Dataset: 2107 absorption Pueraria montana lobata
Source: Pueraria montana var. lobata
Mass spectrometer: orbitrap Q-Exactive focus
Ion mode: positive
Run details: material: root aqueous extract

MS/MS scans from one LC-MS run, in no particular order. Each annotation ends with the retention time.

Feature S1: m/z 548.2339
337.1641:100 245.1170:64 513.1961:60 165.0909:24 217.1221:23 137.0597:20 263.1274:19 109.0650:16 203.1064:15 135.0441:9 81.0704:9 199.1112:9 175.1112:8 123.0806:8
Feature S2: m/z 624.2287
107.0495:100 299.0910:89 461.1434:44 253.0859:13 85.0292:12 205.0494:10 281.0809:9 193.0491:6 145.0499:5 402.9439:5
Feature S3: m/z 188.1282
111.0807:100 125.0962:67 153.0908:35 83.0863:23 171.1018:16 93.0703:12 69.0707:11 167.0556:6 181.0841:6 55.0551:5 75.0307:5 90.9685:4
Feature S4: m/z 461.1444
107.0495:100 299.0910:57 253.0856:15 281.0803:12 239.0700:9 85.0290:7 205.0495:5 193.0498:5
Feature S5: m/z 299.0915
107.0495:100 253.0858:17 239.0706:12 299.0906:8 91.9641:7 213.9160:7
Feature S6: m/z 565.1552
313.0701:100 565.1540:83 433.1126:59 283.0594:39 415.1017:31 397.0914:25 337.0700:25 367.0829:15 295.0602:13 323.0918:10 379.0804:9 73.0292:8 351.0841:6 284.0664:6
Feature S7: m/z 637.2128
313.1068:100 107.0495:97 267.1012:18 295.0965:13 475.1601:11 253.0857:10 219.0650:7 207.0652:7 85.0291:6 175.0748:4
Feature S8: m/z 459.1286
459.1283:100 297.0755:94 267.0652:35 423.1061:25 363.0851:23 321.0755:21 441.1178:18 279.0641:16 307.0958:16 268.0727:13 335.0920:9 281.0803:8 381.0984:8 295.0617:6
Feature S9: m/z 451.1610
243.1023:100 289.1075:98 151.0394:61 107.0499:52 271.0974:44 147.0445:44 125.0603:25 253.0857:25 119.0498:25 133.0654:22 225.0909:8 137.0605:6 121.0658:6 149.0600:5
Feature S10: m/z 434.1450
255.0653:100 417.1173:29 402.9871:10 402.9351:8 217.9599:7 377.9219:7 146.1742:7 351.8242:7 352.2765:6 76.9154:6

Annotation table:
S1 (548.2339): C24H38NO13+; most likely C24H34O13 as [M+NH4]+. No structure assigned. Confidence 0.73. It comes off at 3.8 min.
Peaks: 81.0704 = C6H9+; 109.0650 = C7H9O+; 123.0806 = C8H11O+; 135.0441 = C8H7O2+; 137.0597 = C8H9O2+; 165.0909 = C10H13O2+; 175.1112 = C12H15O+; 199.1112 = C14H15O+; 203.1064 = C13H15O2+; 217.1221 = C14H17O2+; 245.1170 = C15H17O3+; 263.1274 = C15H19O4+; 337.1641 = C18H25O6+; 513.1961 = C24H33O12+ loss of H2O + NH3
S2 (624.2287): C29H38NO14+; most likely C29H34O14 as [M+NH4]+. No structure assigned. It comes off at 4.5 min.
Peaks: 85.0292 = C4H5O2+; 107.0495 = C7H7O+; 145.0499 = C6H9O4+; 193.0491 = C10H9O4+; 205.0494 = C11H9O4+; 253.0859 = C16H13O3+; 281.0809 = C17H13O4+; 299.0910 = C17H15O5+; 461.1434 = C23H25O10+ loss of C6H13NO4
Possible structures for C29H34O14 [M+NH4]+ (probability): CC1OC(OCC2OC(Oc3cc(O)ccc3C3=CC(=O)OC3Cc3ccc(O)cc3)C(O)C(O)C2O)C(O)C(O)C1O (0.13); something else (0.87)
S3 (188.1282): Composition C9H18NO3+; not identified further. Class: Lactones. Confidence 1.00. It comes off at 3.2 min.
Peaks: 55.0551 = C4H7+ loss of C5H11NO3; 69.0707 = C5H9+ loss of C4H9NO3; 83.0863 = C6H11+ loss of C3H7NO3; 93.0703 = C7H9+ loss of C2H9NO3; 111.0807 = C7H11O+ loss of C2H7NO2; 125.0962 = C8H13O+ loss of CH5NO2; 153.0908 = C9H13O2+ loss of H2O + NH3; 171.1018 = C9H15O3+ loss of NH3
S4 (461.1444): Composition C23H25O10+; not identified further. It comes off at 5.4 min.
Peaks: 85.0290 = C4H5O2+; 107.0495 = C7H7O+; 193.0498 = C10H9O4+; 205.0495 = C11H9O4+; 239.0700 = C15H11O3+; 253.0856 = C16H13O3+; 281.0803 = C17H13O4+ loss of C6H12O6; 299.0910 = C17H15O5+ loss of C6H10O5
S5 (299.0915): Composition C17H15O5+; not identified further. It comes off at 5.4 min.
Peaks: 107.0495 = C7H7O+ loss of C10H8O4; 239.0706 = C15H11O3+ loss of C2H4O2; 253.0858 = C16H13O3+ loss of CH2O2; 299.0906 = C17H15O5+ (precursor)
S6 (565.1552): C26H29O14+; most likely C26H28O14 as [M+H]+. No structure assigned. It comes off at 3.7 min.
Peaks: 73.0292 = C3H5O2+; 283.0594 = C16H11O5+; 295.0602 = C17H11O5+; 313.0701 = C17H13O6+; 323.0918 = C19H15O5+; 337.0700 = C19H13O6+; 397.0914 = C21H17O8+ loss of C5H12O6; 415.1017 = C21H19O9+ loss of C5H10O5; 433.1126 = C21H21O10+ loss of C5H8O4; 565.1540 = C26H29O14+ (precursor)
Possible structures for C26H28O14 [M+H]+ (probability): O=c1cc(-c2ccc(O)cc2)oc2c(C3OC(CO)C(O)C(O)C3OC3OCC(O)C(O)C3O)c(O)cc(O)c12 (0.17); Isovitexin 2''-O-arabinoside, O=c1cc(-c2ccc(O)cc2)oc2cc(O)c(C3OC(CO)C(O)C(O)C3OC3OCC(O)C(O)C3O)c(O)c12 (0.13); something else (0.70)
S7 (637.2128): C30H37O15+; most likely C30H36O15 as [M+H]+. No structure assigned. Confidence 0.72. It comes off at 5.9 min.
Peaks: 85.0291 = C4H5O2+; 107.0495 = C7H7O+; 175.0748 = C11H11O2+; 207.0652 = C11H11O4+; 219.0650 = C12H11O4+; 253.0857 = C16H13O3+; 267.1012 = C17H15O3+; 295.0965 = C18H15O4+; 313.1068 = C18H17O5+; 475.1601 = C24H27O10+ loss of C6H10O5
Possible structures for C30H36O15 [M+H]+ (probability): COc1ccc(C2=CC(=O)OC2Cc2ccc(OC3OC(CO)C(O)C(O)C3O)cc2)c(OC2OC(CO)C(O)C(O)C2O)c1 (0.28); something else (0.72)
S8 (459.1286): C23H23O10+; most likely C23H22O10 as [M+H]+. No structure assigned. Confidence 0.98. It comes off at 5.8 min.
Peaks: 267.0652 = C16H11O4+ loss of C7H12O6; 268.0727 = C16H12O4+•; 281.0803 = C17H13O4+ loss of C6H10O6; 297.0755 = C17H13O5+ loss of C6H10O5; 307.0958 = C19H15O4+ loss of C4H8O6; 321.0755 = C19H13O5+ loss of C4H10O5; 335.0920 = C20H15O5+ loss of C3H8O5; 441.1178 = C23H21O9+ loss of H2O; 459.1283 = C23H23O10+ (precursor)
S9 (451.1610): C22H27O10+; most likely C22H26O10 as [M+H]+. No structure assigned. Confidence 0.99. It comes off at 3.3 min.
Peaks: 107.0499 = C7H7O+; 119.0498 = C8H7O+; 125.0603 = C7H9O2+; 133.0654 = C9H9O+; 137.0605 = C8H9O2+; 147.0445 = C9H7O2+; 149.0600 = C9H9O2+; 151.0394 = C8H7O3+; 225.0909 = C15H13O2+; 243.1023 = C15H15O3+; 253.0857 = C16H13O3+ loss of C6H14O7; 271.0974 = C16H15O4+ loss of C6H12O6; 289.1075 = C16H17O5+ loss of C6H10O5
S10 (434.1450): C21H24NO9+; most likely C21H20O9 as [M+NH4]+. No structure assigned. It comes off at 4.4 min.
Peaks: 255.0653 = C15H11O4+ loss of C6H13NO5; 417.1173 = C21H21O9+ loss of NH3
Possible structures for C21H20O9 [M+NH4]+ (probability): Daidzin, O=c1c(-c2ccc(O)cc2)coc2cc(OC3OC(CO)C(O)C(O)C3O)ccc12 (0.32); something else (0.68)
